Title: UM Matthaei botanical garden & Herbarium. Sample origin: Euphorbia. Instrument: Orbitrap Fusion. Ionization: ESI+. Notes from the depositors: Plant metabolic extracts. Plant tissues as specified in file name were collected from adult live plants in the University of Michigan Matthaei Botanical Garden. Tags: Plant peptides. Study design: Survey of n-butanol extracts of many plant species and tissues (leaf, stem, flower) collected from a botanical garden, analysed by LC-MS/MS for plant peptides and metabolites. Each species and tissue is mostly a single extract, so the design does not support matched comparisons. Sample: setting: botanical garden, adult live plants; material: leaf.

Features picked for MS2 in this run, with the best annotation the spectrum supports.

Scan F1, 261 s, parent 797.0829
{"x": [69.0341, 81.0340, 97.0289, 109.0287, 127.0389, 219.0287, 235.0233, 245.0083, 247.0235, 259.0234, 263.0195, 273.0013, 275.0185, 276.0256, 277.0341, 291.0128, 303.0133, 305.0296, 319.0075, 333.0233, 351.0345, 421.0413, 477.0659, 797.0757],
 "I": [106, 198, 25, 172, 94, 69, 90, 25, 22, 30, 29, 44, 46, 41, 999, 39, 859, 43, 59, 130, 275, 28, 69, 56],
 "ann": ["C4H5O+", "C5H5O+", "", "C6H5O2+", "C6H7O3+", "C11H7O5+", "C11H7O6+", "", "", "", "", "", "C13H7O7+", "", "C13H9O7+", "", "", "C14H9O8+", "", "C15H9O9+", "C15H11O10+", "", "C21H17O13+", "precursor"]}
Annotation: Composition C35H25O22+; not identified further. Estimated probability 0.96.

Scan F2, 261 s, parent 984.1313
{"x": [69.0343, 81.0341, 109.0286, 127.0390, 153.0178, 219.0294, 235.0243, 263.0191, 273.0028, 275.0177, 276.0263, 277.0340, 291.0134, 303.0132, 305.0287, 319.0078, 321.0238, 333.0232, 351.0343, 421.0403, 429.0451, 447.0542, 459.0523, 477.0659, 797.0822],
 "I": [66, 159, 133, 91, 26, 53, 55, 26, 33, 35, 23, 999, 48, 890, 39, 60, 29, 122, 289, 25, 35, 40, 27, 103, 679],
 "ann": ["C4H5O+", "C5H5O+", "C6H5O2+", "C6H7O3+", "", "C11H7O5+", "C11H7O6+", "", "", "", "", "C13H9O7+", "C13H7O8+", "", "", "", "", "C15H9O9+", "C15H11O10+", "", "", "C20H15O12+", "", "C21H17O13+", "C35H25O22+"]}
Annotation: Composition C42H34NO27+; not identified further. Class: Tannins. Estimated probability 0.98.
Possible structures for C42H30O27 [M+NH4]+ (probability): COC(=O)C(=O)CC1C(=O)OC2C3COC(=O)c4cc(O)c(O)c(O)c4-c4c(cc(O)c(O)c4O)C(=O)OC2C(OC(=O)c2cc(O)c(O)c4c2C1C(=O)O4)C(OC(=O)c1cc(O)c(O)c(O)c1)O3 0.08; COC(=O)C1(O)C(=O)C2=C3C(=O)OC(C2O)C(C2OC(=O)c4cc(O)c(O)c(O)c4-c4c(cc(O)c(O)c4O)C(=O)OCC2OC(=O)c2cc(O)c(O)c(O)c2)OC(=O)c2cc(O)c(O)c(O)c2C31 0.04; none of these 0.88

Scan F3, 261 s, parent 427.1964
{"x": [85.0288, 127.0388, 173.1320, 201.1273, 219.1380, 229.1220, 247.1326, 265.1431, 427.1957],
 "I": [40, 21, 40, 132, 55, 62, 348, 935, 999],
 "ann": ["C4H5O2+", "C6H7O3+", "C13H17+", "", "", "C15H17O2+", "C15H19O3+", "C15H21O4+", "precursor"]}
Annotation: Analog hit: 3-[3-Hydroxy-4-[3,4,5-trihydroxy-6-(hydroxymethyl)oxan-2-yl]oxyphenyl]prop-2-enoic acid | O=C(O)C=Cc1ccc(OC2OC(CO)C(O)C(O)C2O)c(O)c1 | [M+H]+ | delta +84.0939 | +C6H12. Formula C21H30O9, [M+H]+. Treat the relationship as a lead only.

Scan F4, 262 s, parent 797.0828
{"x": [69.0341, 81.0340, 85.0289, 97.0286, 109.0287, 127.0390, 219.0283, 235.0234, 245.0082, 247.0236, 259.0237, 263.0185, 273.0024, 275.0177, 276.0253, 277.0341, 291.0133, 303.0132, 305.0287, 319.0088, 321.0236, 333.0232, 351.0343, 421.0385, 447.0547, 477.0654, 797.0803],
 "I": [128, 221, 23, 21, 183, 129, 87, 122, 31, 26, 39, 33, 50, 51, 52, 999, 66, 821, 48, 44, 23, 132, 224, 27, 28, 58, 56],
 "ann": ["C4H5O+", "C5H5O+", "", "", "C6H5O2+", "C6H7O3+", "C11H7O5+", "C11H7O6+", "", "", "", "", "", "C13H7O7+", "", "C13H9O7+", "C13H7O8+", "", "C14H9O8+", "", "", "C15H9O9+", "C15H11O10+", "", "", "C21H17O13+", "precursor"]}
Annotation: Composition C35H25O22+; not identified further. Estimated probability 0.96.

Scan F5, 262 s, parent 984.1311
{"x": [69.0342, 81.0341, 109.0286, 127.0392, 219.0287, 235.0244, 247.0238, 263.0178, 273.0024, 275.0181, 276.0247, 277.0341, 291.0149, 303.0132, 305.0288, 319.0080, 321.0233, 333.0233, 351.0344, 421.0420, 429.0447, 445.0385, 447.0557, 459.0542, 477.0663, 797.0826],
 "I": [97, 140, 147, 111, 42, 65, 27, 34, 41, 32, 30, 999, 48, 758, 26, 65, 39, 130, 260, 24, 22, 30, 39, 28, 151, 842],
 "ann": ["C4H5O+", "C5H5O+", "C6H5O2+", "C6H7O3+", "C11H7O5+", "C11H7O6+", "", "", "", "", "", "C13H9O7+", "C13H7O8+", "", "", "", "", "C15H9O9+", "C15H11O10+", "", "", "", "", "", "C21H17O13+", "C35H25O22+"]}
Annotation: Composition C42H34NO27+; not identified further. Class: Tannins. Estimated probability 0.98.
Possible structures for C42H30O27 [M+NH4]+ (probability): COC(=O)C(=O)CC1C(=O)OC2C3COC(=O)c4cc(O)c(O)c(O)c4-c4c(cc(O)c(O)c4O)C(=O)OC2C(OC(=O)c2cc(O)c(O)c4c2C1C(=O)O4)C(OC(=O)c1cc(O)c(O)c(O)c1)O3 0.08; COC(=O)C1(O)C(=O)C2=C3C(=O)OC(C2O)C(C2OC(=O)c4cc(O)c(O)c(O)c4-c4c(cc(O)c(O)c4O)C(=O)OCC2OC(=O)c2cc(O)c(O)c(O)c2)OC(=O)c2cc(O)c(O)c(O)c2C31 0.04; none of these 0.88
